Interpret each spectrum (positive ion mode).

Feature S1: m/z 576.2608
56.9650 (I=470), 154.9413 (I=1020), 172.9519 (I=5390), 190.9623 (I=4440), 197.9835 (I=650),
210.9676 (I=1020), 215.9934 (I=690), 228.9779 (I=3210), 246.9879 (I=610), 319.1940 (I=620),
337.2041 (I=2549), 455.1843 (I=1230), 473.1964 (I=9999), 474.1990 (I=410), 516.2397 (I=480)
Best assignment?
Unknown. Energy setting: 27.5.

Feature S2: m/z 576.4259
55.0182 (I=1680) <C3H3O+>, 55.0545 (I=1780) <C4H7+>, 57.0701 (I=1200) <C4H9+>, 67.0543 (I=3200) <C5H7+>, 69.0698 (I=870) <C5H9+>,
70.0651 (I=450) <C4H8N+>, 71.0491 (I=2320) <C4H7O+>, 79.0541 (I=1450) <C6H7+>, 81.0697 (I=2340) <C6H9+>, 83.0855 (I=1010) <C6H11+>,
91.0542 (I=400) <C7H7+>, 93.0697 (I=820) <C7H9+>, 95.0855 (I=1460) <C7H11+>, 96.0807 (I=980) <C6H10N+>, 97.1009 (I=1689) <C7H13+>,
98.0963 (I=3029) <C6H12N+>, 107.0855 (I=400) <C8H11+>, 108.0808 (I=850) <C7H10N+>, 109.1012 (I=400) <C8H13+>, 119.0856 (I=400) <C9H11+>,
120.0805 (I=700) <C8H10N+>, 122.0599 (I=2330) <C7H8NO+>, 124.0757 (I=1650) <C7H10NO+>, 125.0960 (I=710) <C8H13O+>, 136.0755 (I=3049) <C8H10NO+>,
140.0703 (I=1839) <C7H10NO2+>, 148.0755 (I=1720) <C9H10NO+>, 149.0835 (I=1269) <C9H11NO+•>, 232.1689 (I=1319) <C15H22NO+>, 250.1801 (I=2890) <C15H24NO2+>,
260.1635 (I=4270) <C16H22NO2+>, 278.1744 (I=2400) <C16H24NO3+>, 296.1849 (I=4809) <C16H26NO4+>, 558.4147 (I=9999) <C34H56NO5+ (loss of H2O)>, 559.4142 (I=980)
Annotation?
Composition C34H58NO6+; not identified further. Energy setting: 27.5.

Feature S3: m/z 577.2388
72.0807 (I=520) <C4H10N+>, 89.0384 (I=700) <C7H5+>, 117.0333 (I=3110) <C8H5O+>, 145.0282 (I=8588) <C9H5O2+>, 149.0595 (I=1030) <C9H9O2+>,
151.0388 (I=4650) <C8H7O3+>, 177.0543 (I=9999) <C10H9O3+>, 265.1540 (I=2290) <C14H21N2O3+>, 577.2381 (I=770) <precursor>
Best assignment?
Composition C28H37N2O11+; not identified further. Energy setting: 27.5.

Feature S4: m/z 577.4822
53.0389 (I=660) <C4H5+>, 55.0182 (I=620) <C3H3O+>, 55.0545 (I=8217) <C4H7+>, 57.0701 (I=4209) <C4H9+>, 59.0492 (I=3449) <C3H7O+>,
67.0543 (I=9789) <C5H7+>, 69.0698 (I=6410) <C5H9+>, 71.0854 (I=2480) <C5H11+>, 79.0541 (I=6030) <C6H7+>, 81.0697 (I=9999) <C6H9+>,
83.0492 (I=1000) <C5H7O+>, 83.0854 (I=4799) <C6H11+>, 91.0540 (I=3020) <C7H7+>, 93.0697 (I=4108) <C7H9+>, 95.0853 (I=6948) <C7H11+>,
97.0644 (I=710) <C6H9O+>, 97.1010 (I=5488) <C7H13+>, 99.0802 (I=900) <C6H11O+>, 105.0699 (I=1319) <C8H9+>, 107.0851 (I=3310) <C8H11+>,
109.1009 (I=3950) <C8H13+>, 119.0855 (I=1060) <C9H11+>, 121.1011 (I=2539) <C9H13+>, 123.0811 (I=610) <C8H11O+>, 125.0957 (I=1110) <C8H13O+>,
133.1015 (I=1930) <C10H13+>, 135.1168 (I=1410) <C10H15+>, 149.1327 (I=800) <C11H17+>, 151.1116 (I=840) <C10H15O+>, 177.1269 (I=1360) <C12H17O+>,
181.2235 (I=610), 189.1117 (I=1190) <C9H17O4+>, 247.2404 (I=640), 265.2509 (I=1040), 277.2150 (I=3960) <C18H29O2+>,
353.8600 (I=640)
What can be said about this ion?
Ion formula probably C36H65O5+. Energy setting: 27.5.

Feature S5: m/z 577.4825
55.0181 (I=1810) <C3H3O+>, 55.0545 (I=9169) <C4H7+>, 57.0701 (I=2359) <C4H9+>, 67.0543 (I=8891) <C5H7+>, 69.0698 (I=6982) <C5H9+>,
71.0854 (I=1050) <C5H11+>, 79.0540 (I=5991) <C6H7+>, 81.0333 (I=600) <C5H5O+>, 81.0697 (I=9999) <C6H9+>, 83.0491 (I=930) <C5H7O+>,
83.0854 (I=7031) <C6H11+>, 85.1009 (I=900) <C6H13+>, 91.0539 (I=4140) <C7H7+>, 93.0696 (I=6879) <C7H9+>, 95.0489 (I=810) <C6H7O+>,
95.0853 (I=7489) <C7H11+>, 97.0645 (I=950) <C6H9O+>, 97.1010 (I=5790) <C7H13+>, 99.0799 (I=570) <C6H11O+>, 105.0696 (I=2199) <C8H9+>,
107.0853 (I=2759) <C8H11+>, 109.1009 (I=2739) <C8H13+>, 111.0800 (I=990) <C7H11O+>, 119.0853 (I=880) <C9H11+>, 121.1008 (I=2580) <C9H13+>,
123.1165 (I=850) <C9H15+>, 125.0957 (I=2390) <C8H13O+>, 133.1008 (I=1700) <C10H13+>, 135.1168 (I=1660) <C10H15+>, 147.1169 (I=890) <C11H15+>,
149.1326 (I=800) <C11H17+>, 189.1119 (I=1800) <C9H17O4+>, 262.2513 (I=1529), 263.2552 (I=690), 277.2141 (I=3759),
295.2278 (I=2920)
Annotation?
Ion formula probably C36H65O5+. Energy setting: 27.5.

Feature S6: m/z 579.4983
55.0546 (I=9599) <C4H7+>, 57.0702 (I=5649) <C4H9+>, 67.0542 (I=6982) <C5H7+>, 69.0699 (I=9560) <C5H9+>, 71.0856 (I=3291) <C5H11+>,
79.0540 (I=3169) <C6H7+>, 81.0697 (I=9999) <C6H9+>, 83.0488 (I=490) <C5H7O+>, 83.0855 (I=6430) <C6H11+>, 85.1011 (I=690) <C6H13+>,
86.0965 (I=690), 91.0540 (I=2459) <C7H7+>, 93.0700 (I=2409) <C7H9+>, 95.0853 (I=9037) <C7H11+>, 97.0646 (I=590) <C6H9O+>,
97.1011 (I=4360) <C7H13+>, 104.1070 (I=560), 105.0696 (I=2230) <C8H9+>, 107.0855 (I=880) <C8H11+>, 109.1011 (I=3789) <C8H13+>,
111.0802 (I=990) <C7H11O+>, 111.1169 (I=1040) <C8H15+>, 119.0856 (I=3200) <C9H11+>, 121.1010 (I=2270) <C9H13+>, 123.1169 (I=1670) <C9H15+>,
133.1009 (I=1789) <C10H13+>, 135.1170 (I=540) <C10H15+>, 147.1168 (I=890) <C11H15+>, 149.1325 (I=560) <C11H17+>, 161.1325 (I=900) <C12H17+>,
175.1481 (I=540), 245.2259 (I=690), 263.2355 (I=820), 281.2466 (I=860), 299.2570 (I=1880),
579.4963 (I=6191) <precursor>
What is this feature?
Level 3: related to DG 36:2, with -C3H6 (-42.0470 Da). That gives C36H66O5 ([M+H]+). Most simply C3H6 fewer (shorter chain), position undetermined. The formula is firmer than the structure. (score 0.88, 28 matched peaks). Energy setting: 27.5.

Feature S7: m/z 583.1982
69.0335 (I=470) <C4H5O+>, 85.0283 (I=1479) <C4H5O2+>, 97.0282 (I=620) <C5H5O2+>, 110.0361 (I=640), 123.0438 (I=710) <C7H7O2+>,
125.0594 (I=830) <C7H9O2+>, 136.0393 (I=620) <C7H6NO2+>, 137.0470 (I=2859) <C7H7NO2+•>, 153.0418 (I=440), 153.0545 (I=1230) <C8H9O3+>,
164.0340 (I=590) <C8H6NO3+>, 166.0132 (I=1070) <C7H4NO4+>, 179.0573 (I=1579) <C9H9NO3+•>, 180.0287 (I=450) <C8H6NO4+>, 181.0366 (I=2629) <C8H7NO4+•>,
196.0602 (I=6347) <C9H10NO4+>, 224.0550 (I=9999) <C10H10NO5+>, 225.0607 (I=420), 242.0655 (I=3501) <C10H12NO6+>
Which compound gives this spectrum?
C22H35N2O16+; most likely C22H31NO16 as [M+NH4]+. No structure assigned. Energy setting: 27.5.

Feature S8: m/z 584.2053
55.0180 (I=570) <C3H3O+>, 71.0603 (I=1980) <C3H7N2+>, 72.0443 (I=630) <C3H6NO+>, 77.0053 (I=2240) <C2H5OS+>, 78.0369 (I=1200) <C2H8NS+>,
84.0443 (I=1899) <C4H6NO+>, 85.0394 (I=1190) <C3H5N2O+>, 86.0602 (I=910) <C4H8NO+>, 92.0160 (I=510) <C2H6NOS+>, 92.9825 (I=560),
99.0550 (I=630) <C4H7N2O+>, 102.0369 (I=1200) <C4H8NS+>, 109.0755 (I=500) <C6H9N2+>, 113.0343 (I=620) <C4H5N2O2+>, 118.0319 (I=4990) <C4H8NOS+>,
130.0318 (I=1940) <C5H8NOS+>, 130.0497 (I=1570) <C5H8NO3+>, 131.0447 (I=3081) <C4H7N2O3+>, 142.0864 (I=530) <C7H12NO2+>, 147.0585 (I=9340) <C5H11N2OS+>,
149.0742 (I=4370) <C5H13N2OS+>, 153.0657 (I=630) <C7H9N2O2+>, 155.0811 (I=1300) <C7H11N2O2+>, 159.0216 (I=490) <C5H7N2O2S+>, 162.0542 (I=670) <C9H8NO2+>,
177.0327 (I=5161), 181.0605 (I=690) <C8H9N2O3+>, 185.0376 (I=3659), 209.0056 (I=510), 231.0431 (I=6127),
288.0639 (I=630) <C10H14N3O5S+>, 325.0993 (I=9999), 379.1093 (I=500), 437.1516 (I=1080), 454.1425 (I=4199) <C15H28N5O7S2+>,
566.1926 (I=1120) <C21H36N5O9S2+ (loss of H2O)>
Annotation?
C21H38N5O10S2+; most likely C21H37N5O10S2 as [M+H]+. No structure assigned. Energy setting: 27.5.
Ranked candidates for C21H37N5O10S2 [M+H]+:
- CC(C)(CO)C(O)C(=O)NCCC(=O)NCCSSCC(NC(=O)CCC(N)C(=O)O)C(=O)NCC(=O)O (in silico): 0.23
- not listed: 0.77

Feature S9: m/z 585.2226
72.0807 (I=920) <C4H10N+>, 91.0541 (I=2140) <C7H7+>, 119.0490 (I=5131) <C8H7O+>, 145.0284 (I=670) <C9H5O2+>, 147.0439 (I=9999) <C9H7O2+>,
177.0547 (I=770) <C10H9O3+>, 201.0539 (I=1379) <C12H9O3+>, 256.0599 (I=820) <C14H10NO4+>, 291.0645 (I=490) <C18H11O4+>, 323.0908 (I=1579) <C19H15O5+>,
422.1587 (I=560) <C24H24NO6+>, 439.1854 (I=3191) <C24H27N2O6+>
What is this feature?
Composition C33H33N2O8+; not identified further. Energy setting: 27.5.

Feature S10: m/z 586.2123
85.0282 (I=740) <C4H5O2+>, 91.0540 (I=9999) <C7H7+>
Which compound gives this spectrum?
C26H36NO14+; most likely C26H32O14 as [M+NH4]+. No structure assigned. Energy setting: 27.5.

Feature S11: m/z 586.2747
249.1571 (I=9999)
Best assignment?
Unassigned. Energy setting: 27.5.

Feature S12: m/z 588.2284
70.0651 (I=640) <C4H8N+>, 146.0599 (I=9999) <C9H8NO+>, 147.0443 (I=410) <C9H7O2+>, 174.0548 (I=1290) <C10H8NO2+>, 192.0652 (I=1060) <C10H10NO3+>
Identity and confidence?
Ion formula probably C26H38NO14+. Energy setting: 27.5.

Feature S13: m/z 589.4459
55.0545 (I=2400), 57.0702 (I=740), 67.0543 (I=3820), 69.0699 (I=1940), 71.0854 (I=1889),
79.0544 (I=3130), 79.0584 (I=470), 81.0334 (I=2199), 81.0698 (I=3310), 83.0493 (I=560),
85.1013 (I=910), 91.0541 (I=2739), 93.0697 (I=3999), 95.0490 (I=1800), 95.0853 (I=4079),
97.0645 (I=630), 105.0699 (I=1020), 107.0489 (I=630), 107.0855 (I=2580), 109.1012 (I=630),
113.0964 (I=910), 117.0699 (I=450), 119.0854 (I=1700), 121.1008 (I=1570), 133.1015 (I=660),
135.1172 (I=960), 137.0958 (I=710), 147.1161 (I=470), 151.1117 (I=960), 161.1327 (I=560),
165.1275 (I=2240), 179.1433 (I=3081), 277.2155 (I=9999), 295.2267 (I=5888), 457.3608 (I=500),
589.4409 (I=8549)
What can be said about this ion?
Unassigned. Energy setting: 27.5.

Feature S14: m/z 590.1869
109.0284 (I=540) <C6H5O2+>, 145.0281 (I=580) <C9H5O2+>, 146.0599 (I=9999) <C9H8NO+>, 174.0548 (I=1020) <C10H8NO2+>, 177.0540 (I=680) <C10H9O3+>,
192.0650 (I=770) <C10H10NO3+>
Which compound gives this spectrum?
Composition C28H32NO13+; not identified further. Energy setting: 27.5.

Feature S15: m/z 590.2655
55.0181 (I=410) <C3H3O+>, 57.0338 (I=670) <C3H5O+>, 61.0285 (I=1040) <C2H5O2+>, 69.0335 (I=2270) <C4H5O+>, 69.0700 (I=610) <C5H9+>,
81.0334 (I=830) <C5H5O+>, 85.0283 (I=9999) <C4H5O2+>, 91.0388 (I=510) <C3H7O3+>, 97.0283 (I=2610) <C5H5O2+>, 99.0439 (I=410) <C5H7O2+>,
109.0282 (I=950) <C6H5O2+>, 127.0387 (I=2430) <C6H7O3+>, 145.0494 (I=3081) <C6H9O4+>, 163.0598 (I=1460) <C6H11O5+>, 325.1127 (I=790) <C12H21O10+>
Best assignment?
C23H44NO16+; most likely C23H40O16 as [M+NH4]+. No structure assigned. Energy setting: 27.5.

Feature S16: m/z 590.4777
55.0180 (I=770) <C3H3O+>, 55.0545 (I=3540) <C4H7+>, 67.0543 (I=7348) <C5H7+>, 69.0699 (I=4890) <C5H9+>, 71.0490 (I=900) <C4H7O+>,
79.0541 (I=6708) <C6H7+>, 81.0698 (I=6269) <C6H9+>, 83.0490 (I=900) <C5H7O+>, 89.0592 (I=550), 91.0540 (I=3369) <C7H7+>,
93.0697 (I=9999) <C7H9+>, 95.0490 (I=2159) <C6H7O+>, 95.0853 (I=5878) <C7H11+>, 97.0648 (I=870) <C6H9O+>, 97.1008 (I=820) <C7H13+>,
105.0696 (I=3520) <C8H9+>, 107.0852 (I=2859) <C8H11+>, 109.1010 (I=3410) <C8H13+>, 117.0697 (I=1000) <C9H9+>, 119.0236 (I=510),
119.0853 (I=3720) <C9H11+>, 121.1008 (I=3149) <C9H13+>, 123.0804 (I=740) <C8H11O+>, 123.1160 (I=660) <C9H15+>, 131.0858 (I=580) <C10H11+>,
133.1013 (I=800) <C10H13+>, 135.1165 (I=860) <C10H15+>, 137.0959 (I=1220) <C9H13O+>, 139.1113 (I=770) <C9H15O+>, 147.1171 (I=740) <C11H15+>,
173.1326 (I=650) <C13H17+>, 261.2207 (I=3191) <C18H29O+>, 277.2154 (I=3889) <C18H29O2+>, 295.2260 (I=4450) <C18H31O3+>, 356.7037 (I=530),
445.4558 (I=530)
Identity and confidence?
Ion C36H64NO5+; neutral C36H60O5, RDBE 7; structure open. Energy setting: 27.5.

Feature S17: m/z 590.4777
55.0180 (I=690) <C3H3O+>, 55.0546 (I=3039) <C4H7+>, 57.0700 (I=520) <C4H9+>, 67.0543 (I=6498) <C5H7+>, 69.0336 (I=510) <C4H5O+>,
69.0698 (I=2800) <C5H9+>, 71.0490 (I=420) <C4H7O+>, 71.0855 (I=2539) <C5H11+>, 79.0541 (I=3999) <C6H7+>, 81.0334 (I=3069) <C5H5O+>,
81.0698 (I=5141) <C6H9+>, 83.0856 (I=490) <C6H11+>, 89.0595 (I=730), 91.0540 (I=2790) <C7H7+>, 93.0697 (I=5297) <C7H9+>,
95.0493 (I=3069) <C6H7O+>, 95.0855 (I=4170) <C7H11+>, 97.1010 (I=590) <C7H13+>, 99.0804 (I=1639) <C6H11O+>, 105.0697 (I=990) <C8H9+>,
107.0854 (I=2090) <C8H11+>, 108.1081 (I=430), 109.1011 (I=1940) <C8H13+>, 117.1310 (I=470), 119.0854 (I=1810) <C9H11+>,
121.1008 (I=1560) <C9H13+>, 131.0862 (I=560) <C10H11+>, 133.1004 (I=1550) <C10H13+>, 135.1165 (I=680) <C10H15+>, 137.0962 (I=1830) <C9H13O+>,
139.1120 (I=510) <C9H15O+>, 151.1113 (I=1990) <C10H15O+>, 277.2155 (I=8998) <C18H29O2+>, 295.2263 (I=9999) <C18H31O3+>, 328.0848 (I=460),
372.6812 (I=550)
What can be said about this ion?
Ion C36H64NO5+; neutral C36H60O5, RDBE 7; structure open. Energy setting: 27.5.

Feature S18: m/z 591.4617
55.0180 (I=770) <C3H3O+>, 55.0545 (I=5571) <C4H7+>, 57.0700 (I=940) <C4H9+>, 67.0543 (I=9999) <C5H7+>, 69.0699 (I=3921) <C5H9+>,
79.0541 (I=4389) <C6H7+>, 81.0697 (I=9320) <C6H9+>, 83.0853 (I=2130) <C6H11+>, 91.0541 (I=3501) <C7H7+>, 92.1024 (I=760),
93.0696 (I=5859) <C7H9+>, 95.0490 (I=630) <C6H7O+>, 95.0854 (I=6889) <C7H11+>, 97.1009 (I=1990) <C7H13+>, 105.0698 (I=3501) <C8H9+>,
107.0855 (I=3899) <C8H11+>, 109.1011 (I=5151) <C8H13+>, 117.0695 (I=1789) <C9H9+>, 119.0857 (I=3820) <C9H11+>, 121.1009 (I=2829) <C9H13+>,
123.1159 (I=810) <C9H15+>, 125.0962 (I=700) <C8H13O+>, 131.0854 (I=990) <C10H11+>, 133.1010 (I=710) <C10H13+>, 135.1168 (I=900) <C10H15+>,
145.1012 (I=740) <C11H13+>, 147.1164 (I=1560) <C11H15+>, 149.1320 (I=880) <C11H17+>, 173.1174 (I=1560) <C9H17O3+>, 277.2151 (I=1739) <C18H29O2+>,
279.2310 (I=1030) <C18H31O2+>, 387.3278 (I=1269), 389.3413 (I=4379) <C26H45O2+>, 401.3394 (I=990) <C27H45O2+>, 555.4370 (I=2430),
573.4468 (I=640)
What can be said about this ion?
Formula C36H62O6 ([M+H]+), rings plus double bonds: 6. No structure assigned. Energy setting: 27.5.

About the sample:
Species named by the depositors: Zea mays
Acquired on: Q Exactive
Study: Reference metabolome of Zea mays, several tissues, redundant spectra removed
